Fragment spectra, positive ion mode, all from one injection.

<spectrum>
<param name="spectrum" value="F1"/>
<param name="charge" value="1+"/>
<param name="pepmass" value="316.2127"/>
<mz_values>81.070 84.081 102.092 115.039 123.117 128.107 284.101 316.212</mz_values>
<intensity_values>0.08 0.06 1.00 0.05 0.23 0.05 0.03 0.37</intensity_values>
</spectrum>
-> C16H30NO5+; most likely C16H29NO5 as [M+H]+. No structure assigned. Confidence 0.91. RT = 124 s.
Peaks: 316.212 = precursor | 128.107 = C7H14NO+ | 123.117 = C9H15+ | 115.039 = C5H7O3+ | 102.092 = C5H12NO+ | 84.081 = C5H10N+ | 81.070 = C6H9+
Candidates for C16H29NO5 [M+H]+, with the chance of each: COC(=O)CCC(=O)OCCN1C(C)(C)CC(O)CC1(C)C: 0.11 | CC1(C)CC(OC(=O)CCCC(=O)O)CC(C)(C)N1CCO (in silico): 0.03 | COC(=O)CCC(=O)OC1CC(C)(C)N(CCO)C(C)(C)C1 (in silico): 0.03 | not listed: 0.83

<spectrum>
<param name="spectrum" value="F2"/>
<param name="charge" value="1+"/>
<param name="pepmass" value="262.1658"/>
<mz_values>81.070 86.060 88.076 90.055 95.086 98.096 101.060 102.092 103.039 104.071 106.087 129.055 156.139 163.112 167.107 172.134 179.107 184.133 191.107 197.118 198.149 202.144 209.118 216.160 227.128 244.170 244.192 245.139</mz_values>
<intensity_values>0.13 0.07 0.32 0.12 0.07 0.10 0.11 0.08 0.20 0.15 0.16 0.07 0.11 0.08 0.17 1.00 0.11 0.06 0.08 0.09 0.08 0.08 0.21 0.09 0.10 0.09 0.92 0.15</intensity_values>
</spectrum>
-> The ion is C12H24NO5+. Confidence 0.97. RT = 125 s.
Peaks: 245.139 = C12H21O5+ | 227.128 = C12H19O4+ | 216.160 = C11H22NO3+ | 209.118 = C12H17O3+ | 202.144 = C10H20NO3+ | 198.149 = C11H20NO2+ | 197.118 = C11H17O3+ | 191.107 = C12H15O2+ | 184.133 = C10H18NO2+ | 179.107 = C11H15O2+ | 172.134 = C9H18NO2+ | 167.107 = C10H15O2+ | 163.112 = C11H15O+ | 156.139 = C9H18NO+ | 129.055 = C6H9O3+ | 106.087 = C4H12NO2+ | 104.071 = C4H10NO2+ | 103.039 = C4H7O3+ | 102.092 = C5H12NO+ | 101.060 = C5H9O2+ | 98.096 = C6H12N+ | 95.086 = C7H11+ | 90.055 = C3H8NO2+ | 88.076 = C4H10NO+ | 86.060 = C4H8NO+ | 81.070 = C6H9+

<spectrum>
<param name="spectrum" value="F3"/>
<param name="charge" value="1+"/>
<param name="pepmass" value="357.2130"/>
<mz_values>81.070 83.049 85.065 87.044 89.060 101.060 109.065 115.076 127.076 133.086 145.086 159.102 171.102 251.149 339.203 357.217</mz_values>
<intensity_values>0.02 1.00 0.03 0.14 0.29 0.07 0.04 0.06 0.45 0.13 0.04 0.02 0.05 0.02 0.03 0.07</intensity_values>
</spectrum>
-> C15H33O9+; most likely C15H32O9 as [M+H]+. No structure assigned. Confidence 0.99. RT = 126 s.
Peaks: 171.102 = C9H15O3+ | 133.086 = C6H13O3+ | 127.076 = C7H11O2+ | 115.076 = C6H11O2+ | 109.065 = C7H9O+ | 101.060 = C5H9O2+ | 89.060 = C4H9O2+ | 87.044 = C4H7O2+ | 83.049 = C5H7O+

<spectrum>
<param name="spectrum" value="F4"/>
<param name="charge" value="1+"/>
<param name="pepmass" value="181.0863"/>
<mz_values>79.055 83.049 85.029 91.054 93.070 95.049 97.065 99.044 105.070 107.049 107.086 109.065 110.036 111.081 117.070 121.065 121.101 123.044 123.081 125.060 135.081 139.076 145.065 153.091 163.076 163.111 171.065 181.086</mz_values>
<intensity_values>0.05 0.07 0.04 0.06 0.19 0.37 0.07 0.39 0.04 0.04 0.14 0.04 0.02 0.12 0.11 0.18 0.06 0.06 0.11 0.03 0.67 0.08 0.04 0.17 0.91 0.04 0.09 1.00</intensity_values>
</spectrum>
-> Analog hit: 3,4-dihydroxyphenylglycol | OCC(O)c1ccc(O)c(O)c1 | [M+H-H2O]+ | delta +28.0313 | +C2H4. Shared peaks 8, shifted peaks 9. Ion formula C10H13O3+. The link is tentative. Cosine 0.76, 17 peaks. RT = 126 s.
Peaks: 181.086 = precursor | 163.076 = C10H11O2+ | 153.091 = C9H13O2+ | 139.076 = C8H11O2+ | 135.081 = C9H11O+ | 125.060 = C7H9O2+ | 123.081 = C8H11O+ | 123.044 = C7H7O2+ | 121.065 = C8H9O+ | 111.081 = C7H11O+ | 107.086 = C8H11+ | 107.049 = C7H7O+ | 97.065 = C6H9O+ | 95.049 = C6H7O+ | 93.070 = C7H9+ | 83.049 = C5H7O+ | 79.055 = C6H7+

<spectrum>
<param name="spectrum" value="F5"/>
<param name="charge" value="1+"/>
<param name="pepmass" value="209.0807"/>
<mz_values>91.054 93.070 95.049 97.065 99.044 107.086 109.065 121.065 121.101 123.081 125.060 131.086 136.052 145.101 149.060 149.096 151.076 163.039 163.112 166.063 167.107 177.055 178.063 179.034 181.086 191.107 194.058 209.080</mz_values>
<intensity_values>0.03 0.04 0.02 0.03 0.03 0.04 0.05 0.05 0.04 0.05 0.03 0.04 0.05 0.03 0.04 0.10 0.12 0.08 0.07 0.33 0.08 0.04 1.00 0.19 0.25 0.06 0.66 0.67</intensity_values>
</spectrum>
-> The ion is C11H13O4+. Confidence 0.99. RT = 126 s.
Peaks: 209.080 = precursor | 194.058 = C10H10O4+• | 181.086 = C10H13O3+ | 179.034 = C9H7O4+ | 178.063 = C10H10O3+• | 166.063 = C9H10O3+• | 163.039 = C9H7O3+ | 151.076 = C9H11O2+ | 149.060 = C9H9O2+ | 123.081 = C8H11O+ | 121.101 = C9H13+ | 121.065 = C8H9O+ | 109.065 = C7H9O+ | 107.086 = C8H11+

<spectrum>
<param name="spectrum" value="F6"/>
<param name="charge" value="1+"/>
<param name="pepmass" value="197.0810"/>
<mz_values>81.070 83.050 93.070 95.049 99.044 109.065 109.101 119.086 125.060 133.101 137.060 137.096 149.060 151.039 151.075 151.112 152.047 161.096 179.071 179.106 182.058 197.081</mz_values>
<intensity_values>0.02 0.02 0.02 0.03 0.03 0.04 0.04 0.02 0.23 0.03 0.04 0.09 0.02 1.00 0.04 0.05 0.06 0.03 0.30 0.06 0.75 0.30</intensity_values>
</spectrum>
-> The ion is C10H13O4+. Confidence 1.00. RT = 127 s.
Peaks: 197.081 = precursor | 182.058 = C9H10O4+• | 179.071 = C10H11O3+ | 151.075 = C9H11O2+ | 151.039 = C8H7O3+ | 125.060 = C7H9O2+ | 109.065 = C7H9O+

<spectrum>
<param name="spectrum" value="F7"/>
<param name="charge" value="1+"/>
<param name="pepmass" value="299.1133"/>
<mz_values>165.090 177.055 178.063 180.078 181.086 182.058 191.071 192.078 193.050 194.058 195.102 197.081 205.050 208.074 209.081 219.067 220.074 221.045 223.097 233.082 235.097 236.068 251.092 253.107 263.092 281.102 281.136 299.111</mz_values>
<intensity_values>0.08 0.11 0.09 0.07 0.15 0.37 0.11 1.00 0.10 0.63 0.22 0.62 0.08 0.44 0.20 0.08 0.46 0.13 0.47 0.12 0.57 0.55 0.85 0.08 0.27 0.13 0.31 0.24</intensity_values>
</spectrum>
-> The ion is C14H19O7+. Confidence 0.99. RT = 127 s.
Peaks: 299.111 = precursor | 281.102 = C14H17O6+ | 263.092 = C14H15O5+ | 253.107 = C13H17O5+ | 251.092 = C13H15O5+ | 236.068 = C12H12O5+• | 235.097 = C13H15O4+ | 223.097 = C12H15O4+ | 221.045 = C11H9O5+ | 220.074 = C12H12O4+• | 209.081 = C11H13O4+ | 208.074 = C11H12O4+• | 205.050 = C11H9O4+ | 197.081 = C10H13O4+ | 195.102 = C11H15O3+ | 194.058 = C10H10O4+• | 193.050 = C10H9O4+ | 192.078 = C11H12O3+• | 191.071 = C11H11O3+ | 182.058 = C9H10O4+• | 181.086 = C10H13O3+ | 177.055 = C10H9O3+

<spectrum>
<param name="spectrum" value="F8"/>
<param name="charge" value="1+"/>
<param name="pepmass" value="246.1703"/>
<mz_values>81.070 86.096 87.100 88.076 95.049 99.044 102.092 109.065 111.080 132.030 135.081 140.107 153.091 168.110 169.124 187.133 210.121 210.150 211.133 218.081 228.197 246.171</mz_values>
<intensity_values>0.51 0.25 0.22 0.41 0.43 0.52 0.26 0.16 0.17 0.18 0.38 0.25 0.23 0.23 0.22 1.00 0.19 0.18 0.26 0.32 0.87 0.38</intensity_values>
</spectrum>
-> The ion is C12H24NO4+. Confidence 0.96. RT = 129 s.
Peaks: 246.171 = precursor | 211.133 = C12H19O3+ | 210.150 = C12H20NO2+ | 187.133 = C10H19O3+ | 153.091 = C9H13O2+ | 135.081 = C9H11O+ | 111.080 = C7H11O+ | 109.065 = C7H9O+ | 99.044 = C5H7O2+ | 95.049 = C6H7O+ | 81.070 = C6H9+

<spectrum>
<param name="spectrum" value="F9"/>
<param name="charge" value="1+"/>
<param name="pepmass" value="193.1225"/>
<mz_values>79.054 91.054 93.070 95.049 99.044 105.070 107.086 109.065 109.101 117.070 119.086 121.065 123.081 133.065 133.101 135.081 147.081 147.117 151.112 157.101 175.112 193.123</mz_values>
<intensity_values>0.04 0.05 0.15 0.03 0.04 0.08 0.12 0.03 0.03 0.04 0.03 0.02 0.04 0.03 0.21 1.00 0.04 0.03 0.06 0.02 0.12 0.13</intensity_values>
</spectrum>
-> The ion is C12H17O2+. Confidence 1.00. RT = 129 s.
Peaks: 193.123 = precursor | 175.112 = C12H15O+ | 151.112 = C10H15O+ | 147.081 = C10H11O+ | 135.081 = C9H11O+ | 133.101 = C10H13+ | 123.081 = C8H11O+ | 107.086 = C8H11+ | 105.070 = C8H9+ | 99.044 = C5H7O2+ | 93.070 = C7H9+ | 91.054 = C7H7+

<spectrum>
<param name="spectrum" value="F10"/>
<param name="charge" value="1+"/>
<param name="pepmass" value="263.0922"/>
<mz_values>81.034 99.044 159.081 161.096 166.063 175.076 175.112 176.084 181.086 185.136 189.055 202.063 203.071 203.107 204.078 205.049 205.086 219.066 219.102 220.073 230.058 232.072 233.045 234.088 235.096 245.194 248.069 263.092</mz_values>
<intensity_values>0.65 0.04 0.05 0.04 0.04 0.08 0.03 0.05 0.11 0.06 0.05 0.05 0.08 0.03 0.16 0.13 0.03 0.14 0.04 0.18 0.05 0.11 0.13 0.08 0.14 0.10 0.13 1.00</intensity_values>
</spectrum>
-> The ion is C14H15O5+. Confidence 0.99. RT = 130 s.
Peaks: 263.092 = precursor | 248.069 = C13H12O5+• | 235.096 = C13H15O4+ | 234.088 = C13H14O4+• | 233.045 = C12H9O5+ | 220.073 = C12H12O4+• | 219.102 = C13H15O3+ | 219.066 = C12H11O4+ | 205.086 = C12H13O3+ | 205.049 = C11H9O4+ | 204.078 = C12H12O3+• | 203.071 = C12H11O3+ | 189.055 = C11H9O3+ | 181.086 = C10H13O3+ | 175.112 = C12H15O+ | 175.076 = C11H11O2+ | 161.096 = C11H13O+ | 159.081 = C11H11O+ | 99.044 = C5H7O2+ | 81.034 = C5H5O+

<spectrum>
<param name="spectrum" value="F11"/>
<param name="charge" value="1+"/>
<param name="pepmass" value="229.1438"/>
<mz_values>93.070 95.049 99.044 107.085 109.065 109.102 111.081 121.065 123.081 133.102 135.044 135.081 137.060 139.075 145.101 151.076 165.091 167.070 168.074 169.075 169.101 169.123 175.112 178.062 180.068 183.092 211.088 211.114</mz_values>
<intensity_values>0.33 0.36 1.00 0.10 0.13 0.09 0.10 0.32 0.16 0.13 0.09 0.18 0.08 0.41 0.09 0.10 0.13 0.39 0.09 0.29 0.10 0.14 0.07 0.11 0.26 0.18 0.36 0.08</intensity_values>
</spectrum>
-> C12H21O4+; most likely C12H20O4 as [M+H]+. No structure assigned. Confidence 0.93. RT = 130 s.
Peaks: 175.112 = C12H15O+ | 169.123 = C10H17O2+ | 167.070 = C9H11O3+ | 165.091 = C10H13O2+ | 151.076 = C9H11O2+ | 145.101 = C11H13+ | 139.075 = C8H11O2+ | 135.081 = C9H11O+ | 133.102 = C10H13+ | 123.081 = C8H11O+ | 121.065 = C8H9O+ | 111.081 = C7H11O+ | 109.102 = C8H13+ | 109.065 = C7H9O+ | 107.085 = C8H11+ | 99.044 = C5H7O2+ | 95.049 = C6H7O+ | 93.070 = C7H9+

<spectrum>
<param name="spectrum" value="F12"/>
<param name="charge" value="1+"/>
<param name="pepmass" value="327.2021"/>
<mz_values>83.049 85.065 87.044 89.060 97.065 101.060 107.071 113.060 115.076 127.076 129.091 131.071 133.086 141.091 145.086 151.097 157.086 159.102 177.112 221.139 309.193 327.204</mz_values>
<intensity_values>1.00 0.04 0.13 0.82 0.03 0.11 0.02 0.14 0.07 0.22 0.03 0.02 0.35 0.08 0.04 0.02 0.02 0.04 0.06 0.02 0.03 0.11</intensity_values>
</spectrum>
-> The ion is C14H31O8+. Confidence 1.00. RT = 130 s.
Peaks: 327.204 = precursor | 177.112 = C8H17O4+ | 145.086 = C7H13O3+ | 141.091 = C8H13O2+ | 133.086 = C6H13O3+ | 127.076 = C7H11O2+ | 115.076 = C6H11O2+ | 113.060 = C6H9O2+ | 101.060 = C5H9O2+ | 89.060 = C4H9O2+ | 87.044 = C4H7O2+ | 85.065 = C5H9O+ | 83.049 = C5H7O+

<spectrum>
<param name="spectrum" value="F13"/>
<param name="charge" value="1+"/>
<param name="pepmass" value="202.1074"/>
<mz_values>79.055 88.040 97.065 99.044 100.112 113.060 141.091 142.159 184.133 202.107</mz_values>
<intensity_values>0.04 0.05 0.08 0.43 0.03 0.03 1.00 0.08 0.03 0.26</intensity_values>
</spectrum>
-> Best ion formula, uncertain: C9H16NO4+. Confidence 0.83. RT = 131 s.
Peaks: 202.107 = precursor | 141.091 = C8H13O2+ | 99.044 = C5H7O2+ | 97.065 = C6H9O+ | 88.040 = C3H6NO2+

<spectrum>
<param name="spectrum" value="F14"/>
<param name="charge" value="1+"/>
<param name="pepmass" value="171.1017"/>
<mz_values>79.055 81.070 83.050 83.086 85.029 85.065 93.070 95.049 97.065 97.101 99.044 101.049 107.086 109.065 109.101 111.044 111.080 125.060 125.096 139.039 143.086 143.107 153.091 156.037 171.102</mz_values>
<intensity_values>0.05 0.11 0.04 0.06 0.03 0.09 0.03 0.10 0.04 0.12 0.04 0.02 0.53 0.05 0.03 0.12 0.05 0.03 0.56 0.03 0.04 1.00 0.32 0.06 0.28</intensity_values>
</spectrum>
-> The ion is C9H15O3+. Confidence 1.00. RT = 131 s.
Peaks: 171.102 = precursor | 153.091 = C9H13O2+ | 143.107 = C8H15O2+ | 125.096 = C8H13O+ | 111.080 = C7H11O+ | 111.044 = C6H7O2+ | 109.065 = C7H9O+ | 107.086 = C8H11+ | 97.101 = C7H13+ | 95.049 = C6H7O+ | 85.065 = C5H9O+ | 83.086 = C6H11+ | 83.050 = C5H7O+ | 81.070 = C6H9+ | 79.055 = C6H7+

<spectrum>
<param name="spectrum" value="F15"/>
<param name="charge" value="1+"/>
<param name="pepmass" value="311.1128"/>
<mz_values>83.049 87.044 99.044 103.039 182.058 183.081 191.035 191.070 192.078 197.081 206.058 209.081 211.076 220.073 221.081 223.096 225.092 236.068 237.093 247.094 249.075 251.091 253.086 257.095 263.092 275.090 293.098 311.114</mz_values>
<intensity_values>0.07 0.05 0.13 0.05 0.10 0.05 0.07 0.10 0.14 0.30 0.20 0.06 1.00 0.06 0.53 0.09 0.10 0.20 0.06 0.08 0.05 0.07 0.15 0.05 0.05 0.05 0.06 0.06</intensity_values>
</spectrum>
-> Best ion formula, uncertain: C15H19O7+. Confidence 0.78. RT = 132 s.
Peaks: 311.114 = precursor | 263.092 = C14H15O5+ | 251.091 = C13H15O5+ | 249.075 = C13H13O5+ | 236.068 = C12H12O5+• | 223.096 = C12H15O4+ | 221.081 = C12H13O4+ | 211.076 = C14H11O2+ | 209.081 = C11H13O4+ | 206.058 = C11H10O4+• | 197.081 = C10H13O4+ | 192.078 = C11H12O3+• | 191.070 = C11H11O3+ | 191.035 = C10H7O4+ | 183.081 = C13H11O+ | 103.039 = C4H7O3+ | 99.044 = C5H7O2+ | 87.044 = C4H7O2+ | 83.049 = C5H7O+

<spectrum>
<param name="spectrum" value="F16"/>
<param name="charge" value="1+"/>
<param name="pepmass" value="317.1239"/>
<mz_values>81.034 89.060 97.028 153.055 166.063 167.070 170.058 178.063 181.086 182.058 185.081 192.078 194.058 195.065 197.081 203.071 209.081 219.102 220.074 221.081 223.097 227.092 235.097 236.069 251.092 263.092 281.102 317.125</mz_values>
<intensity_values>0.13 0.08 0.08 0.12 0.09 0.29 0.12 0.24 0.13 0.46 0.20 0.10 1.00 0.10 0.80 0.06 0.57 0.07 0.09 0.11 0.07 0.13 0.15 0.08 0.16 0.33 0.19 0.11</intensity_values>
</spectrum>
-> C14H21O8+; most likely C14H20O8 as [M+H]+. No structure assigned. Confidence 0.97. RT = 132 s.
Peaks: 317.125 = precursor | 281.102 = C14H17O6+ | 263.092 = C14H15O5+ | 251.092 = C13H15O5+ | 235.097 = C13H15O4+ | 227.092 = C11H15O5+ | 223.097 = C12H15O4+ | 221.081 = C12H13O4+ | 219.102 = C13H15O3+ | 209.081 = C11H13O4+ | 203.071 = C12H11O3+ | 197.081 = C10H13O4+ | 195.065 = C10H11O4+ | 194.058 = C10H10O4+• | 185.081 = C9H13O4+ | 182.058 = C9H10O4+• | 181.086 = C10H13O3+ | 178.063 = C10H10O3+• | 170.058 = C8H10O4+• | 167.070 = C9H11O3+ | 153.055 = C8H9O3+ | 97.028 = C5H5O2+ | 89.060 = C4H9O2+ | 81.034 = C5H5O+

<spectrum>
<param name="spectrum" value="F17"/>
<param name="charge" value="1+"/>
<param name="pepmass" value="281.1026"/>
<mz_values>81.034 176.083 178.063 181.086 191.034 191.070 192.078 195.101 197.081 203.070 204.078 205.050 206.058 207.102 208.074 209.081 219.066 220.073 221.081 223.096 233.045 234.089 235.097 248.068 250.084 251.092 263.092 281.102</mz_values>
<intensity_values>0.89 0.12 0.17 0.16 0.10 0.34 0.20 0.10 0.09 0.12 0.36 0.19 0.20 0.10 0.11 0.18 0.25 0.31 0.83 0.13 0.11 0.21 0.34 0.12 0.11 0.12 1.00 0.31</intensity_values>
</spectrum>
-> The ion is C14H17O6+. Confidence 0.99. RT = 132 s.
Peaks: 281.102 = precursor | 263.092 = C14H15O5+ | 251.092 = C13H15O5+ | 250.084 = C13H14O5+• | 248.068 = C13H12O5+• | 235.097 = C13H15O4+ | 234.089 = C13H14O4+• | 233.045 = C12H9O5+ | 223.096 = C12H15O4+ | 221.081 = C12H13O4+ | 220.073 = C12H12O4+• | 219.066 = C12H11O4+ | 209.081 = C11H13O4+ | 208.074 = C11H12O4+• | 207.102 = C12H15O3+ | 206.058 = C11H10O4+• | 205.050 = C11H9O4+ | 204.078 = C12H12O3+• | 203.070 = C12H11O3+ | 197.081 = C10H13O4+ | 195.101 = C11H15O3+ | 192.078 = C11H12O3+• | 191.070 = C11H11O3+ | 191.034 = C10H7O4+ | 181.086 = C10H13O3+ | 178.063 = C10H10O3+• | 176.083 = C11H12O2+• | 81.034 = C5H5O+

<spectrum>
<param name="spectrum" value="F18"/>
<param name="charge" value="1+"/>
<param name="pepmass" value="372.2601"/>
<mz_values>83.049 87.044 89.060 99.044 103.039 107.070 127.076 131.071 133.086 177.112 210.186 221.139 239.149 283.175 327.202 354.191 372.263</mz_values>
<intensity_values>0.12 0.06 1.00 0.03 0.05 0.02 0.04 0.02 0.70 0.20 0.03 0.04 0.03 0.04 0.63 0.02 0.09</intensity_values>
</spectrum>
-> C16H38NO8+; most likely C16H34O8 as [M+NH4]+. No structure assigned. Class: Organooxygen compounds. Confidence 0.94. RT = 132 s.
Peaks: 372.263 = precursor | 327.202 = C14H31O8+ | 283.175 = C12H27O7+ | 177.112 = C8H17O4+ | 133.086 = C6H13O3+ | 127.076 = C7H11O2+ | 103.039 = C4H7O3+ | 89.060 = C4H9O2+ | 87.044 = C4H7O2+ | 83.049 = C5H7O+
Candidates for C16H34O8 [M+NH4]+, with the chance of each: CCOCCOCCOCCOCCOCCOCCOCCO: 0.20 | not listed: 0.80

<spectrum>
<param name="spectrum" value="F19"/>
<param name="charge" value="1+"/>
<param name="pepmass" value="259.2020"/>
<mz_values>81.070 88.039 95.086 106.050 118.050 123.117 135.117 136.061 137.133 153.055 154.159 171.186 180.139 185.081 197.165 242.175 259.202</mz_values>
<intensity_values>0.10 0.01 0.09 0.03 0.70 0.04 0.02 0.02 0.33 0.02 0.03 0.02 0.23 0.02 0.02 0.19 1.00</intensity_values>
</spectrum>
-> C13H27N2O3+ fits the precursor and fragments; [M+H]+ of C13H26N2O3. Structure not assigned. RT = 134 s.
Peaks: 259.202 = precursor | 242.175 = C13H24NO3+ | 180.139 = C11H18NO+ | 154.159 = C10H20N+ | 137.133 = C10H17+ | 123.117 = C9H15+ | 118.050 = C4H8NO3+ | 106.050 = C3H8NO3+ | 95.086 = C7H11+ | 81.070 = C6H9+

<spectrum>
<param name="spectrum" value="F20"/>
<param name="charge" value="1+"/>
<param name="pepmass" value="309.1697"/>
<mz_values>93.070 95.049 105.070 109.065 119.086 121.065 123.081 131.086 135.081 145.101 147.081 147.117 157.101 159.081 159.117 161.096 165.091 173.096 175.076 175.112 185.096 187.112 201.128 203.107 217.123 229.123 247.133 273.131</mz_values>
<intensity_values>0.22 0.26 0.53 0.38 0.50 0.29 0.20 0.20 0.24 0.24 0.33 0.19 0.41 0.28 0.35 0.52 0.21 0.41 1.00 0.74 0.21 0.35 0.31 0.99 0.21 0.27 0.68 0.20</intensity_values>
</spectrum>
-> The ion is C17H25O5+. Confidence 0.97. RT = 135 s.
Peaks: 247.133 = C15H19O3+ | 229.123 = C15H17O2+ | 217.123 = C14H17O2+ | 203.107 = C13H15O2+ | 201.128 = C14H17O+ | 187.112 = C13H15O+ | 175.112 = C12H15O+ | 175.076 = C11H11O2+ | 173.096 = C12H13O+ | 165.091 = C10H13O2+ | 161.096 = C11H13O+ | 159.117 = C12H15+ | 159.081 = C11H11O+ | 157.101 = C12H13+ | 147.117 = C11H15+ | 147.081 = C10H11O+ | 145.101 = C11H13+ | 135.081 = C9H11O+ | 131.086 = C10H11+ | 123.081 = C8H11O+ | 121.065 = C8H9O+ | 119.086 = C9H11+ | 109.065 = C7H9O+ | 105.070 = C8H9+ | 95.049 = C6H7O+ | 93.070 = C7H9+

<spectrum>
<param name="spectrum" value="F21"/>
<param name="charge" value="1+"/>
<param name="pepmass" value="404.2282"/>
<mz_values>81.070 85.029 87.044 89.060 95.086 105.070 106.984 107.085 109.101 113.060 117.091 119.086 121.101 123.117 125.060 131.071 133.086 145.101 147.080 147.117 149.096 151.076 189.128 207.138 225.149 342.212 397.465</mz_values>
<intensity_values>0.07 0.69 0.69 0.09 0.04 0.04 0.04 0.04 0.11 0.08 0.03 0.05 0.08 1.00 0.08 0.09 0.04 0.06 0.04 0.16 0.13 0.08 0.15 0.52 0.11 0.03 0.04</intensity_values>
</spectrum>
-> C19H34NO8+; most likely C19H30O8 as [M+NH4]+. No structure assigned. Confidence 0.96. RT = 135 s.
Peaks: 225.149 = C13H21O3+ | 207.138 = C13H19O2+ | 189.128 = C13H17O+ | 151.076 = C9H11O2+ | 149.096 = C10H13O+ | 147.117 = C11H15+ | 147.080 = C10H11O+ | 145.101 = C11H13+ | 133.086 = C6H13O3+ | 131.071 = C6H11O3+ | 125.060 = C7H9O2+ | 123.117 = C9H15+ | 121.101 = C9H13+ | 119.086 = C9H11+ | 113.060 = C6H9O2+ | 109.101 = C8H13+ | 107.085 = C8H11+ | 89.060 = C4H9O2+ | 87.044 = C4H7O2+ | 85.029 = C4H5O2+ | 81.070 = C6H9+
Candidates for C19H30O8 [M+NH4]+, with the chance of each: CC(=O)C=C(O)C1=C(C)CC(OC2OC(CO)C(O)C(O)C2O)CC1(C)C: 0.23 | CC(=O)C=CC12OC1(C)CC(OC1OC(CO)C(O)C(O)C1O)CC2(C)C: 0.08 | Sonchuionoside C, CC(=O)C=CC1=C(C)C(O)C(OC2OC(CO)C(O)C(O)C2O)CC1(C)C: 0.06 | Citroside A, CC(=O)C=C=C1C(C)(C)CC(O)CC1(C)OC1OC(CO)C(O)C(O)C1O: 0.04 | not listed: 0.59

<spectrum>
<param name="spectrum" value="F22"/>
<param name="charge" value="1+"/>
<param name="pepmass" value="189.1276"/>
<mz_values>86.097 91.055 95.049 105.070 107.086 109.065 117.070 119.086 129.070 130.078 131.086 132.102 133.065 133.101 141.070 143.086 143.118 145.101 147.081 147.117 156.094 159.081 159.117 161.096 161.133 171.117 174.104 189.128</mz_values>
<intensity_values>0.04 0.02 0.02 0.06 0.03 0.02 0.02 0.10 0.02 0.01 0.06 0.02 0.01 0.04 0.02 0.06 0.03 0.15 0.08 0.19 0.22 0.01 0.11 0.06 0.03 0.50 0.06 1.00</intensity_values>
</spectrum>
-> The ion is C13H17O+. Confidence 1.00. RT = 136 s.
Peaks: 189.128 = precursor | 174.104 = C12H14O+• | 171.117 = C13H15+ | 161.133 = C12H17+ | 161.096 = C11H13O+ | 159.117 = C12H15+ | 156.094 = C12H12+• | 147.117 = C11H15+ | 147.081 = C10H11O+ | 145.101 = C11H13+ | 143.086 = C11H11+ | 133.101 = C10H13+ | 131.086 = C10H11+ | 119.086 = C9H11+ | 107.086 = C8H11+ | 105.070 = C8H9+ | 95.049 = C6H7O+ | 91.055 = C7H7+

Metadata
Organism listed for the study: Homo sapiens
Acquired on: Q Exactive
Extract: ethanol
Material: surface swab
Setting: house
Data set: Homechem LCMS data
Tags: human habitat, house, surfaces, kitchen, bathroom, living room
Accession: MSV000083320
